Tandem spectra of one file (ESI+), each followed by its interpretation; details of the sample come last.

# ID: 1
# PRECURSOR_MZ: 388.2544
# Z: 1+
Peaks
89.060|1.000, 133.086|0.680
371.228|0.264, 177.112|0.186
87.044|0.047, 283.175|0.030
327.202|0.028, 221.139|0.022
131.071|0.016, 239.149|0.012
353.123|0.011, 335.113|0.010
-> C16H34O9, seen as [M+NH4]+; assigned to Octaethylene glycol, OCCOCCOCCOCCOCCOCCOCCOCCO. Class: Organooxygen compounds. Estimated probability 0.91. Retention time: 203 s.
Peak formulas, by exact mass: 87.044 C4H7O2+ | 89.060 C4H9O2+ (*CCOCCO) | 177.112 C8H17O4+ (*CCOCCOCCOCCO) | 371.228 C16H35O9+ (loss of NH3)
Possible structures for C16H34O9 [M+NH4]+ (probability): Octaethylene glycol, OCCOCCOCCOCCOCCOCCOCCOCCO 0.91 | something else 0.09

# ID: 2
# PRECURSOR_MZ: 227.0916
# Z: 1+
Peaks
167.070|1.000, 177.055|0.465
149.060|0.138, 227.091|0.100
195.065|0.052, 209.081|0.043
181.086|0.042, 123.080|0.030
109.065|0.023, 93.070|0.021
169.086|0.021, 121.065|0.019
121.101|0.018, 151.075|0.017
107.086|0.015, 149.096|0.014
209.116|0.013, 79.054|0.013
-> C11H15O5+; most likely C11H14O5 as [M+H]+. No structure assigned. Estimated probability 0.95. Retention time: 233 s.
Peak formulas, by exact mass: 149.060 C9H9O2+ (loss of C2H6O3) | 167.070 C9H11O3+ (loss of C2H4O2) | 177.055 C10H9O3+ (loss of CH6O2) | 181.086 C10H13O3+ (loss of CH2O2) | 195.065 C10H11O4+ (loss of CH4O) | 209.081 C11H13O4+ (loss of H2O) | 227.091 C11H15O5+ (precursor)

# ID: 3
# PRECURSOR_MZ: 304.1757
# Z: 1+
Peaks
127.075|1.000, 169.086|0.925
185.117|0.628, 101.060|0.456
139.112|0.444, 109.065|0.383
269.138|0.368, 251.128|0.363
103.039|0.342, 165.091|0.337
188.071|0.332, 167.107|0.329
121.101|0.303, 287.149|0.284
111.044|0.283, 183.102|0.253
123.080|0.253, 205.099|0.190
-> The ion is C14H26NO6+. Estimated probability 1.00. Retention time: 210 s.
Peak formulas, by exact mass: 101.060 C5H9O2+ | 103.039 C4H7O3+ | 109.065 C7H9O+ | 111.044 C6H7O2+ | 127.075 C7H11O2+ | 139.112 C9H15O+ | 165.091 C10H13O2+ | 167.107 C10H15O2+ | 169.086 C9H13O3+ | 183.102 C10H15O3+ | 185.117 C10H17O3+ | 188.071 C11H10NO2+ | 251.128 C14H19O4+ (loss of 2 H2O + NH3) | 269.138 C14H21O5+ (loss of H2O + NH3) | 287.149 C14H23O6+ (loss of NH3)

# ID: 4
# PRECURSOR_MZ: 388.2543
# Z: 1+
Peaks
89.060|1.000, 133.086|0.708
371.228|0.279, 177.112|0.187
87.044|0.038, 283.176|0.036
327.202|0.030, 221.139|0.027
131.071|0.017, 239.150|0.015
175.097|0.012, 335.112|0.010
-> C16H34O9, seen as [M+NH4]+; assigned to Octaethylene glycol, OCCOCCOCCOCCOCCOCCOCCOCCO. Class: Organooxygen compounds. Estimated probability 0.91. Retention time: 209 s.
Peak formulas, by exact mass: 89.060 C4H9O2+ (*CCOCCO) | 177.112 C8H17O4+ (*CCOCCOCCOCCO) | 371.228 C16H35O9+ (loss of NH3)
Possible structures for C16H34O9 [M+NH4]+ (probability): Octaethylene glycol, OCCOCCOCCOCCOCCOCCOCCOCCO 0.91 | something else 0.09

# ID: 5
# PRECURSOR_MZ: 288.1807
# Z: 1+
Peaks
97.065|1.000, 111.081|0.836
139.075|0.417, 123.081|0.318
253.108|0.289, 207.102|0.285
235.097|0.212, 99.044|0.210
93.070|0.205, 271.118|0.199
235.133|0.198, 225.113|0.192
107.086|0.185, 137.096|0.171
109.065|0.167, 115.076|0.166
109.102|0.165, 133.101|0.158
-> C14H26NO5+; most likely C14H22O5 as [M+NH4]+. No structure assigned. Estimated probability 0.99. Retention time: 224 s.
Peak formulas, by exact mass: 93.070 C7H9+ | 97.065 C6H9O+ | 99.044 C5H7O2+ | 107.086 C8H11+ | 109.065 C7H9O+ | 109.102 C8H13+ | 111.081 C7H11O+ | 115.076 C6H11O2+ | 139.075 C8H11O2+ | 207.102 C12H15O3+ (loss of C2H11NO2) | 225.113 C12H17O4+ (loss of C2H9NO) | 235.133 C14H19O3+ (loss of 2 H2O + NH3)

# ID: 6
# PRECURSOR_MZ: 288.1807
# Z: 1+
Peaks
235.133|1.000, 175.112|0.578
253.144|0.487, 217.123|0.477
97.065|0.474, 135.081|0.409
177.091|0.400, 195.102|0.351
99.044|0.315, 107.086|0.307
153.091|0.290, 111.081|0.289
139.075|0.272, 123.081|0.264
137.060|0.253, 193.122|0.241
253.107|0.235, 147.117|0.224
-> C14H26NO5+; most likely C14H22O5 as [M+NH4]+. No structure assigned. Estimated probability 0.95. Retention time: 237 s.
Peak formulas, by exact mass: 97.065 C6H9O+ | 99.044 C5H7O2+ | 107.086 C8H11+ | 111.081 C7H11O+ | 135.081 C9H11O+ | 137.060 C8H9O2+ | 139.075 C8H11O2+ | 147.117 C11H15+ | 153.091 C9H13O2+ | 175.112 C12H15O+ | 177.091 C11H13O2+ | 193.122 C12H17O2+ (loss of C2H9NO3) | 195.102 C11H15O3+ (loss of C3H11NO2) | 217.123 C14H17O2+ (loss of H9NO3) | 235.133 C14H19O3+ (loss of 2 H2O + NH3) | 253.144 C14H21O4+ (loss of H2O + NH3)

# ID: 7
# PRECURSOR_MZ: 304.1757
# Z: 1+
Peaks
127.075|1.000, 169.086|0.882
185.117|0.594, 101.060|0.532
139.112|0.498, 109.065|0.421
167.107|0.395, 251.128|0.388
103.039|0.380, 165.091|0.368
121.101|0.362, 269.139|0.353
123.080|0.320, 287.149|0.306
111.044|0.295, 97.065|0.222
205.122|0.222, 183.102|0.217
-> C14H26NO6+; most likely C14H22O6 as [M+NH4]+. No structure assigned. Estimated probability 0.98. Retention time: 229 s.
Peak formulas, by exact mass: 97.065 C6H9O+ | 101.060 C5H9O2+ | 103.039 C4H7O3+ | 109.065 C7H9O+ | 111.044 C6H7O2+ | 127.075 C7H11O2+ | 139.112 C9H15O+ | 165.091 C10H13O2+ | 167.107 C10H15O2+ | 169.086 C9H13O3+ | 183.102 C10H15O3+ | 185.117 C10H17O3+ | 205.122 C13H17O2+ (loss of CH9NO4) | 251.128 C14H19O4+ (loss of 2 H2O + NH3) | 269.139 C14H21O5+ (loss of H2O + NH3) | 287.149 C14H23O6+ (loss of NH3)

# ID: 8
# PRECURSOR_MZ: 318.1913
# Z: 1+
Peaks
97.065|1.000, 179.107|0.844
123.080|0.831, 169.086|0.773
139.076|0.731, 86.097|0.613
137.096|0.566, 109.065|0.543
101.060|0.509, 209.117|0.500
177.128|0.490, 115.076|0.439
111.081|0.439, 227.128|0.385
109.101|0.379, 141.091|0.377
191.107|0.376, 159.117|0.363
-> The ion is C15H28NO6+. Estimated probability 0.94. Retention time: 229 s.
Peak formulas, by exact mass: 97.065 C6H9O+ | 101.060 C5H9O2+ | 109.065 C7H9O+ | 109.101 C8H13+ | 111.081 C7H11O+ | 115.076 C6H11O2+ | 139.076 C8H11O2+ | 141.091 C8H13O2+ | 169.086 C9H13O3+ | 177.128 C12H17O+ | 191.107 C12H15O2+ | 209.117 C12H17O3+ | 227.128 C12H19O4+ (loss of C3H9NO2)

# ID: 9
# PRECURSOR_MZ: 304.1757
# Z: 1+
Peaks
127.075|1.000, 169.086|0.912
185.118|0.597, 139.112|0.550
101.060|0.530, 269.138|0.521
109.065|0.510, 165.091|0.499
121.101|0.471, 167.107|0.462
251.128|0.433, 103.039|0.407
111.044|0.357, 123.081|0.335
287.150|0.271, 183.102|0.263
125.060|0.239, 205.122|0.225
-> C14H26NO6+; most likely C14H22O6 as [M+NH4]+. No structure assigned. Estimated probability 0.98. Retention time: 216 s.
Peak formulas, by exact mass: 101.060 C5H9O2+ | 103.039 C4H7O3+ | 109.065 C7H9O+ | 111.044 C6H7O2+ | 125.060 C7H9O2+ | 127.075 C7H11O2+ | 139.112 C9H15O+ | 165.091 C10H13O2+ | 167.107 C10H15O2+ | 169.086 C9H13O3+ | 183.102 C10H15O3+ | 185.118 C10H17O3+ | 205.122 C13H17O2+ (loss of CH9NO4) | 251.128 C14H19O4+ (loss of 2 H2O + NH3) | 269.138 C14H21O5+ (loss of H2O + NH3) | 287.150 C14H23O6+ (loss of NH3)

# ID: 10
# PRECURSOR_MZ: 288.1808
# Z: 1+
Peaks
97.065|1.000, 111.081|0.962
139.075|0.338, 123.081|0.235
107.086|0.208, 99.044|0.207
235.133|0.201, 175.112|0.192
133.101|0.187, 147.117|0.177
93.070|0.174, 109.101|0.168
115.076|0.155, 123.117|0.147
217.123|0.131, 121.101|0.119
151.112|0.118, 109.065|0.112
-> C14H26NO5+; most likely C14H22O5 as [M+NH4]+. No structure assigned. Estimated probability 0.99. Retention time: 230 s.
Peak formulas, by exact mass: 93.070 C7H9+ | 97.065 C6H9O+ | 99.044 C5H7O2+ | 107.086 C8H11+ | 109.065 C7H9O+ | 109.101 C8H13+ | 111.081 C7H11O+ | 115.076 C6H11O2+ | 123.117 C9H15+ | 139.075 C8H11O2+ | 147.117 C11H15+ | 151.112 C10H15O+ | 175.112 C12H15O+ | 217.123 C14H17O2+ (loss of H9NO3) | 235.133 C14H19O3+ (loss of 2 H2O + NH3)

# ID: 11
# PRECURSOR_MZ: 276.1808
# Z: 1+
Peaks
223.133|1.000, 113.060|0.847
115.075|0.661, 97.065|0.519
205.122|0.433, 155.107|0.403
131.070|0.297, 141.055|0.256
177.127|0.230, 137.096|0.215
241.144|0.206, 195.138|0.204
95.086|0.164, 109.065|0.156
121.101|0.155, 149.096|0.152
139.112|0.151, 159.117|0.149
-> The ion is C13H26NO5+. Estimated probability 0.94. Retention time: 240 s.
Peak formulas, by exact mass: 95.086 C7H11+ | 97.065 C6H9O+ | 109.065 C7H9O+ | 113.060 C6H9O2+ | 115.075 C6H11O2+ | 131.070 C6H11O3+ | 139.112 C9H15O+ | 141.055 C7H9O3+ | 149.096 C10H13O+ | 155.107 C9H15O2+ | 177.127 C12H17O+ (loss of CH9NO4) | 195.138 C12H19O2+ (loss of CH7NO3) | 205.122 C13H17O2+ (loss of H9NO3) | 223.133 C13H19O3+ (loss of 2 H2O + NH3) | 241.144 C13H21O4+ (loss of H2O + NH3)

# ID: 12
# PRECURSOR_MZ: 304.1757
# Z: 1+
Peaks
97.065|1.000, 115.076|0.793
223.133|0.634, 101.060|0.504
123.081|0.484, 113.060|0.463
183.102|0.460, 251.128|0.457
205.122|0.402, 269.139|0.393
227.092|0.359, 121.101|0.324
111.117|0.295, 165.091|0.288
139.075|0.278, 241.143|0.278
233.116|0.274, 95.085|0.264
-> C14H26NO6+; most likely C14H22O6 as [M+NH4]+. No structure assigned. Estimated probability 0.99. Retention time: 238 s.
Peak formulas, by exact mass: 95.085 C7H11+ | 97.065 C6H9O+ | 101.060 C5H9O2+ | 111.117 C8H15+ | 113.060 C6H9O2+ | 115.076 C6H11O2+ | 139.075 C8H11O2+ | 165.091 C10H13O2+ | 183.102 C10H15O3+ | 205.122 C13H17O2+ (loss of CH9NO4) | 223.133 C13H19O3+ (loss of CH7NO3) | 227.092 C11H15O5+ (loss of C3H11NO) | 241.143 C13H21O4+ (loss of CH5NO2) | 251.128 C14H19O4+ (loss of 2 H2O + NH3) | 269.139 C14H21O5+ (loss of H2O + NH3)
Possible structures for C14H22O6 [M+NH4]+ (probability): CCC(C)(C(=O)CC1C(=O)OC(C)(O)C1C)C(=O)OC 0.13 | CC1C(=O)OC2(C)OC1C1(C)OC2(C)C(O)C(C)C1O (in silico) 0.05 | something else 0.82

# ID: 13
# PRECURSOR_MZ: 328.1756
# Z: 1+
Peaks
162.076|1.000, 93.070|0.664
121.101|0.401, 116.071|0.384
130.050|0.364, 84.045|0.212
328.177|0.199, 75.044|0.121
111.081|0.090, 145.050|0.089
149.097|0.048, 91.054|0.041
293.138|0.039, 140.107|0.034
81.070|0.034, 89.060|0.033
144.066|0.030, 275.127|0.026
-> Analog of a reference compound (CC(=CCNC(CCC(=O)O)C(=O)O)CCC=C(C)C(=O)O); mass difference +14.0157, +CH2. Likely C16H25NO6, observed as [M+H]+. Probably one more CH2 (methylated form or homolog); the site is not known. Retention time: 239 s.
Peak formulas, by exact mass: 75.044 C3H7O2+ | 81.070 C6H9+ | 84.045 C4H6NO+ | 89.060 C4H9O2+ | 91.054 C7H7+ | 93.070 C7H9+ | 111.081 C7H11O+ | 116.071 C5H10NO2+ | 130.050 C5H8NO3+ | 144.066 C6H10NO3+ | 149.097 C10H13O+ | 162.076 C6H12NO4+ | 328.177 C16H26NO6+ (precursor)

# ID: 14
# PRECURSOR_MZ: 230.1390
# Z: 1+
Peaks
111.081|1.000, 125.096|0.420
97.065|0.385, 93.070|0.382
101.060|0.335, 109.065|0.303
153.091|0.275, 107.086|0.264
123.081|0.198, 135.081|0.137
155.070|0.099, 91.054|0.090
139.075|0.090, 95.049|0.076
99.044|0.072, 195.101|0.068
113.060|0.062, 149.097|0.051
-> C11H20NO4+; most likely C11H16O4 as [M+NH4]+. No structure assigned. Estimated probability 0.96. Retention time: 222 s.
Peak formulas, by exact mass: 91.054 C7H7+ | 93.070 C7H9+ | 95.049 C6H7O+ | 97.065 C6H9O+ | 99.044 C5H7O2+ | 101.060 C5H9O2+ | 107.086 C8H11+ | 109.065 C7H9O+ | 111.081 C7H11O+ | 113.060 C6H9O2+ | 125.096 C8H13O+ | 135.081 C9H11O+ (loss of C2H9NO3) | 139.075 C8H11O2+ (loss of C3H9NO2) | 149.097 C10H13O+ (loss of CH7NO3) | 153.091 C9H13O2+ (loss of C2H7NO2) | 155.070 C8H11O3+ (loss of C3H9NO) | 195.101 C11H15O3+ (loss of H2O + NH3)

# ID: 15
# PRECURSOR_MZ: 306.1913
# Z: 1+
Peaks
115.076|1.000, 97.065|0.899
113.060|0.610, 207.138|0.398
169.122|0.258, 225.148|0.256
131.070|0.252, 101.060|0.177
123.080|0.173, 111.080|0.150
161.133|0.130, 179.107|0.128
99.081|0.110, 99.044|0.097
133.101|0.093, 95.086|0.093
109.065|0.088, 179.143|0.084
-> Ion formula probably C14H28NO6+. Estimated probability 0.75. Retention time: 235 s.
Peak formulas, by exact mass: 95.086 C7H11+ | 97.065 C6H9O+ | 99.044 C5H7O2+ | 99.081 C6H11O+ | 101.060 C5H9O2+ | 109.065 C7H9O+ | 111.080 C7H11O+ | 113.060 C6H9O2+ | 115.076 C6H11O2+ | 131.070 C6H11O3+ | 161.133 C12H17+ | 169.122 C10H17O2+ | 179.107 C11H15O2+ | 179.143 C12H19O+ | 207.138 C13H19O2+ (loss of CH9NO4) | 225.148 C13H21O3+ (loss of CH7NO3)

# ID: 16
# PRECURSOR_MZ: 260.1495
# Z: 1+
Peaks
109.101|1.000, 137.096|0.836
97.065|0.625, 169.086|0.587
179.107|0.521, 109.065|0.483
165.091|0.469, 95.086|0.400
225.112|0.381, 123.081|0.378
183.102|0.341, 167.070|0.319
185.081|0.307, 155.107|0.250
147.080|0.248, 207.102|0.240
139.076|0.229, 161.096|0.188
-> The ion is C12H22NO5+. Estimated probability 1.00. Retention time: 223 s.
Peak formulas, by exact mass: 95.086 C7H11+ | 97.065 C6H9O+ | 109.065 C7H9O+ | 109.101 C8H13+ | 139.076 C8H11O2+ | 147.080 C10H11O+ | 155.107 C9H15O2+ | 161.096 C11H13O+ (loss of CH9NO4) | 165.091 C10H13O2+ (loss of C2H9NO3) | 167.070 C9H11O3+ (loss of C3H11NO2) | 169.086 C9H13O3+ (loss of C3H9NO2) | 179.107 C11H15O2+ (loss of CH7NO3) | 183.102 C10H15O3+ (loss of C2H7NO2) | 185.081 C9H13O4+ (loss of C3H9NO) | 207.102 C12H15O3+ (loss of 2 H2O + NH3) | 225.112 C12H17O4+ (loss of H2O + NH3)

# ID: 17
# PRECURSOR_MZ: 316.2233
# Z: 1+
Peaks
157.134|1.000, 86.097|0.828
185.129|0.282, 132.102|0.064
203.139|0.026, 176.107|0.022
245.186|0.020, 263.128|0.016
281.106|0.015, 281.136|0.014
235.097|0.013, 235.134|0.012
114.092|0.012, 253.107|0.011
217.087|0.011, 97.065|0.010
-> C15H30N3O4+; most likely C15H29N3O4 as [M+H]+. No structure assigned. Estimated probability 0.99. Retention time: 228 s.
Peak formulas, by exact mass: 86.097 C5H12N+ | 132.102 C6H14NO2+ | 157.134 C8H17N2O+ | 185.129 C9H17N2O2+
Possible structures for C15H29N3O4 [M+H]+ (probability): Ala-Ile-Ile, CCC(C)C(NC(=O)C(NC(=O)C(C)N)C(C)CC)C(=O)O 0.08 | Ala-Ile-Leu, CCC(C)C(NC(=O)C(C)N)C(=O)NC(CC(C)C)C(=O)O 0.06 | Ala-Leu-Ile, CCC(C)C(NC(=O)C(CC(C)C)NC(=O)C(C)N)C(=O)O 0.05 | Ala-Leu-Leu, CC(C)CC(NC(=O)C(CC(C)C)NC(=O)C(C)N)C(=O)O 0.03 | something else 0.78

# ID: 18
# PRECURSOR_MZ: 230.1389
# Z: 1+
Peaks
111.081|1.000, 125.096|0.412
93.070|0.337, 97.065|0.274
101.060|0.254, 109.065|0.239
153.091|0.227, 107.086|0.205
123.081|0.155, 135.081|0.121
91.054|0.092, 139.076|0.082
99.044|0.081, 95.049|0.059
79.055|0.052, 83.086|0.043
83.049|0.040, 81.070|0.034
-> C11H20NO4+; most likely C11H16O4 as [M+NH4]+. No structure assigned. Estimated probability 0.96. Retention time: 210 s.
Peak formulas, by exact mass: 79.055 C6H7+ | 83.086 C6H11+ | 91.054 C7H7+ | 93.070 C7H9+ | 95.049 C6H7O+ | 97.065 C6H9O+ | 99.044 C5H7O2+ | 101.060 C5H9O2+ | 107.086 C8H11+ | 109.065 C7H9O+ | 111.081 C7H11O+ | 125.096 C8H13O+ | 135.081 C9H11O+ (loss of C2H9NO3) | 139.076 C8H11O2+ (loss of C3H9NO2) | 153.091 C9H13O2+ (loss of C2H7NO2)

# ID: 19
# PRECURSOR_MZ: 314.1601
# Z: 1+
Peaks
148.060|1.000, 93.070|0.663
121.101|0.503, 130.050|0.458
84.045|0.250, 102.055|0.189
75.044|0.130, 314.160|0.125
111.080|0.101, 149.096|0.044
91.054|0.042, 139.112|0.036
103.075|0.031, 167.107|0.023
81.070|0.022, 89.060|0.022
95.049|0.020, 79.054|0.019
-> [M+H]+ of C15H23NO6; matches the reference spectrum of CC(=CCNC(CCC(=O)O)C(=O)O)CCC=C(C)C(=O)O. Isomers are not excluded. Retention time: 213 s.
Peak formulas, by exact mass: 75.044 C3H7O2+ | 79.054 C6H7+ | 81.070 C6H9+ | 84.045 C4H6NO+ | 91.054 C7H7+ | 93.070 C7H9+ | 95.049 C6H7O+ | 102.055 C4H8NO2+ | 111.080 C7H11O+ | 130.050 C5H8NO3+ | 139.112 C9H15O+ | 148.060 C5H10NO4+ (*NC(CCC(=O)O)C(=O)O) | 149.096 C10H13O+ | 167.107 C10H15O2+ (*CC=C(C)CCC=C(C)C(=O)O) | 314.160 C15H24NO6+ (precursor)

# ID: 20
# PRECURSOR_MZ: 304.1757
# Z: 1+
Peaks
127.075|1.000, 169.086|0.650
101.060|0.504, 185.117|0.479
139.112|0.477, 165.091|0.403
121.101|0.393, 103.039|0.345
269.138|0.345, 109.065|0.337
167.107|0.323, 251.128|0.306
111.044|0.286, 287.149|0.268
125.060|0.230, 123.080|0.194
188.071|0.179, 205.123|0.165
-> The ion is C14H26NO6+. Estimated probability 1.00. Retention time: 203 s.
Peak formulas, by exact mass: 101.060 C5H9O2+ | 103.039 C4H7O3+ | 109.065 C7H9O+ | 111.044 C6H7O2+ | 125.060 C7H9O2+ | 127.075 C7H11O2+ | 139.112 C9H15O+ | 165.091 C10H13O2+ | 167.107 C10H15O2+ | 169.086 C9H13O3+ | 185.117 C10H17O3+ | 188.071 C11H10NO2+ | 205.123 C13H17O2+ (loss of CH9NO4) | 251.128 C14H19O4+ (loss of 2 H2O + NH3) | 269.138 C14H21O5+ (loss of H2O + NH3) | 287.149 C14H23O6+ (loss of NH3)

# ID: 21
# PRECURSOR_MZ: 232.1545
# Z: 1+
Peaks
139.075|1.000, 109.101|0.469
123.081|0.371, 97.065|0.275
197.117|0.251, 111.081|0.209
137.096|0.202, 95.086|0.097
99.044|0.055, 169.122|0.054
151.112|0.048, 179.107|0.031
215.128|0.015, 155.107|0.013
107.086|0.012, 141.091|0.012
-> The ion is C11H22NO4+. Estimated probability 1.00. Retention time: 207 s.
Peak formulas, by exact mass: 95.086 C7H11+ | 97.065 C6H9O+ | 99.044 C5H7O2+ | 109.101 C8H13+ | 111.081 C7H11O+ | 139.075 C8H11O2+ (loss of C3H11NO2) | 151.112 C10H15O+ (loss of CH7NO3) | 169.122 C10H17O2+ (loss of CH5NO2) | 197.117 C11H17O3+ (loss of H2O + NH3)

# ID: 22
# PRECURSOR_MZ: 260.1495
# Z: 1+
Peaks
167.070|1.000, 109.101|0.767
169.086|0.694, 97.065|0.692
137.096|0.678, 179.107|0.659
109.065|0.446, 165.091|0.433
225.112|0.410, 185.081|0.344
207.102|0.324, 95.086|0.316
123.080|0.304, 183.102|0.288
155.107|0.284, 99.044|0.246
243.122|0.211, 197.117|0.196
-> The ion is C12H22NO5+. Estimated probability 1.00. Retention time: 236 s.
Peak formulas, by exact mass: 95.086 C7H11+ | 97.065 C6H9O+ | 99.044 C5H7O2+ | 109.065 C7H9O+ | 109.101 C8H13+ | 155.107 C9H15O2+ | 165.091 C10H13O2+ (loss of C2H9NO3) | 167.070 C9H11O3+ (loss of C3H11NO2) | 169.086 C9H13O3+ (loss of C3H9NO2) | 179.107 C11H15O2+ (loss of CH7NO3) | 183.102 C10H15O3+ (loss of C2H7NO2) | 185.081 C9H13O4+ (loss of C3H9NO) | 197.117 C11H17O3+ (loss of CH5NO2) | 207.102 C12H15O3+ (loss of 2 H2O + NH3) | 225.112 C12H17O4+ (loss of H2O + NH3) | 243.122 C12H19O5+ (loss of NH3)

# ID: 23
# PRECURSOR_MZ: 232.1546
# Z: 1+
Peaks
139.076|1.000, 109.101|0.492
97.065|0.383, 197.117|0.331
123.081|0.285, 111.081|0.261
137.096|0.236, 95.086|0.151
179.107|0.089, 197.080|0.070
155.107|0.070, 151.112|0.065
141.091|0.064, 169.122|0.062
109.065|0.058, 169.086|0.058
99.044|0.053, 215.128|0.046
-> The ion is C11H22NO4+. Estimated probability 1.00. Retention time: 213 s.
Peak formulas, by exact mass: 95.086 C7H11+ | 97.065 C6H9O+ | 99.044 C5H7O2+ | 109.065 C7H9O+ | 109.101 C8H13+ | 111.081 C7H11O+ | 139.076 C8H11O2+ (loss of C3H11NO2) | 141.091 C8H13O2+ (loss of C3H9NO2) | 151.112 C10H15O+ (loss of CH7NO3) | 155.107 C9H15O2+ (loss of C2H7NO2) | 169.086 C9H13O3+ (loss of C2H9NO) | 169.122 C10H17O2+ (loss of CH5NO2) | 179.107 C11H15O2+ (loss of 2 H2O + NH3) | 197.117 C11H17O3+ (loss of H2O + NH3) | 215.128 C11H19O4+ (loss of NH3)

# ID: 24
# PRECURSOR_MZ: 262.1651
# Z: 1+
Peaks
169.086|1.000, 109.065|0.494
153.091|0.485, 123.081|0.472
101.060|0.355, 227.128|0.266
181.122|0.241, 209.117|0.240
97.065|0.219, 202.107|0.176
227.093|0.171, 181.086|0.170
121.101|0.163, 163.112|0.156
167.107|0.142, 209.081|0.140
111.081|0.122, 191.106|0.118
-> The ion is C12H24NO5+. Estimated probability 1.00. Retention time: 214 s.
Peak formulas, by exact mass: 97.065 C6H9O+ | 101.060 C5H9O2+ | 109.065 C7H9O+ | 111.081 C7H11O+ | 153.091 C9H13O2+ | 163.112 C11H15O+ (loss of CH9NO4) | 167.107 C10H15O2+ (loss of C2H9NO3) | 169.086 C9H13O3+ (loss of C3H11NO2) | 181.086 C10H13O3+ (loss of C2H11NO2) | 181.122 C11H17O2+ (loss of CH7NO3) | 202.107 C9H16NO4+ (loss of C3H8O) | 209.117 C12H17O3+ (loss of 2 H2O + NH3) | 227.128 C12H19O4+ (loss of H2O + NH3)

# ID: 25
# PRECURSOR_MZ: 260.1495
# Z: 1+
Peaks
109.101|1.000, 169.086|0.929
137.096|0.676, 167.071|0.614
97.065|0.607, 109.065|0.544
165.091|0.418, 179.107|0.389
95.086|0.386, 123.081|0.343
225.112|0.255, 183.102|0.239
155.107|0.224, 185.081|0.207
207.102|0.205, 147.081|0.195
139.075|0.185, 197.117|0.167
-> The ion is C12H22NO5+. Estimated probability 1.00. Retention time: 229 s.
Peak formulas, by exact mass: 95.086 C7H11+ | 97.065 C6H9O+ | 109.065 C7H9O+ | 109.101 C8H13+ | 139.075 C8H11O2+ | 147.081 C10H11O+ | 155.107 C9H15O2+ | 165.091 C10H13O2+ (loss of C2H9NO3) | 167.071 C9H11O3+ (loss of C3H11NO2) | 169.086 C9H13O3+ (loss of C3H9NO2) | 179.107 C11H15O2+ (loss of CH7NO3) | 183.102 C10H15O3+ (loss of C2H7NO2) | 185.081 C9H13O4+ (loss of C3H9NO) | 197.117 C11H17O3+ (loss of CH5NO2) | 207.102 C12H15O3+ (loss of 2 H2O + NH3) | 225.112 C12H17O4+ (loss of H2O + NH3)

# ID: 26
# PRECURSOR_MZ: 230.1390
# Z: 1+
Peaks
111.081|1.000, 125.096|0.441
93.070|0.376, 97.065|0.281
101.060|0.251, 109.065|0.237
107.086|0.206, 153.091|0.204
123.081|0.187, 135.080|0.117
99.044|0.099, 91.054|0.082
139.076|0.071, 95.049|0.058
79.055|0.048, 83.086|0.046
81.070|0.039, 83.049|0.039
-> C11H20NO4+; most likely C11H16O4 as [M+NH4]+. No structure assigned. Estimated probability 0.96. Retention time: 204 s.
Peak formulas, by exact mass: 79.055 C6H7+ | 83.086 C6H11+ | 91.054 C7H7+ | 93.070 C7H9+ | 95.049 C6H7O+ | 97.065 C6H9O+ | 99.044 C5H7O2+ | 101.060 C5H9O2+ | 107.086 C8H11+ | 109.065 C7H9O+ | 111.081 C7H11O+ | 125.096 C8H13O+ | 135.080 C9H11O+ (loss of C2H9NO3) | 139.076 C8H11O2+ (loss of C3H9NO2) | 153.091 C9H13O2+ (loss of C2H7NO2)

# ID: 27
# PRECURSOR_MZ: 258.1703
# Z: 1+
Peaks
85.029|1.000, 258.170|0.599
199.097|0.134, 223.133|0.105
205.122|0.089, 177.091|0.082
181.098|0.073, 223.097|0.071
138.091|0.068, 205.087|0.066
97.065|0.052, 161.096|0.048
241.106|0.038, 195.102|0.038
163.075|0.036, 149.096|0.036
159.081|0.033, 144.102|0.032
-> Fragments are those of a acylcarnitine. Mass fits CAR 6:1, C13H23NO4, as [M+H]+. Retention time: 211 s.
Peak formulas, by exact mass: 85.029 C4H5O2+ | 97.065 C6H9O+ | 138.091 C8H12NO+ | 161.096 C11H13O+ (loss of C2H11NO3) | 177.091 C11H13O2+ (loss of C2H11NO2) | 199.097 C10H15O4+ (loss of C3H9N) | 205.122 C13H17O2+ (loss of 2 H2O + NH3) | 223.133 C13H19O3+ (loss of H2O + NH3) | 258.170 C13H24NO4+ (precursor)

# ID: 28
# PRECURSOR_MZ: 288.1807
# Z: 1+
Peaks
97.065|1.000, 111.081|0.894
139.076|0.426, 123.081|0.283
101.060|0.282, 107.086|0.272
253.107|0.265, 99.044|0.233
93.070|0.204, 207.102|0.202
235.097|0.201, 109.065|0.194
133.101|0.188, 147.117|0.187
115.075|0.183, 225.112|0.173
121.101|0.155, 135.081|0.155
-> C14H26NO5+; most likely C14H22O5 as [M+NH4]+. No structure assigned. Estimated probability 0.98. Retention time: 218 s.
Peak formulas, by exact mass: 93.070 C7H9+ | 97.065 C6H9O+ | 99.044 C5H7O2+ | 101.060 C5H9O2+ | 107.086 C8H11+ | 109.065 C7H9O+ | 111.081 C7H11O+ | 115.075 C6H11O2+ | 135.081 C9H11O+ | 139.076 C8H11O2+ | 147.117 C11H15+ | 207.102 C12H15O3+ (loss of C2H11NO2) | 225.112 C12H17O4+ (loss of C2H9NO)

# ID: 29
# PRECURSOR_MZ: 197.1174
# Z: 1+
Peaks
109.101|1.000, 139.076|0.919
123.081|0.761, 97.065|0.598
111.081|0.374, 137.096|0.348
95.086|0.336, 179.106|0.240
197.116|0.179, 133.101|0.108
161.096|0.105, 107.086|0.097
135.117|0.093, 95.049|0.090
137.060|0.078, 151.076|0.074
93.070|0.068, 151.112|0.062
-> The ion is C11H17O3+. Estimated probability 0.99. Retention time: 204 s.
Peak formulas, by exact mass: 93.070 C7H9+ | 95.049 C6H7O+ | 95.086 C7H11+ | 97.065 C6H9O+ | 107.086 C8H11+ (loss of C3H6O3) | 109.101 C8H13+ (loss of C3H4O3) | 111.081 C7H11O+ (loss of C4H6O2) | 135.117 C10H15+ (loss of CH2O3) | 137.060 C8H9O2+ (loss of C3H8O) | 139.076 C8H11O2+ (loss of C3H6O) | 151.076 C9H11O2+ (loss of C2H6O) | 151.112 C10H15O+ (loss of CH2O2) | 161.096 C11H13O+ (loss of 2 H2O) | 179.106 C11H15O2+ (loss of H2O) | 197.116 C11H17O3+ (precursor)

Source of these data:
Source: Pseudo-nitzschia cuspidata
Acquired on: Q Exactive
Treatment: jasmonic acid
Method: Q Exactive
Data set: 220420 PcuspJA EnvMetabOrbi
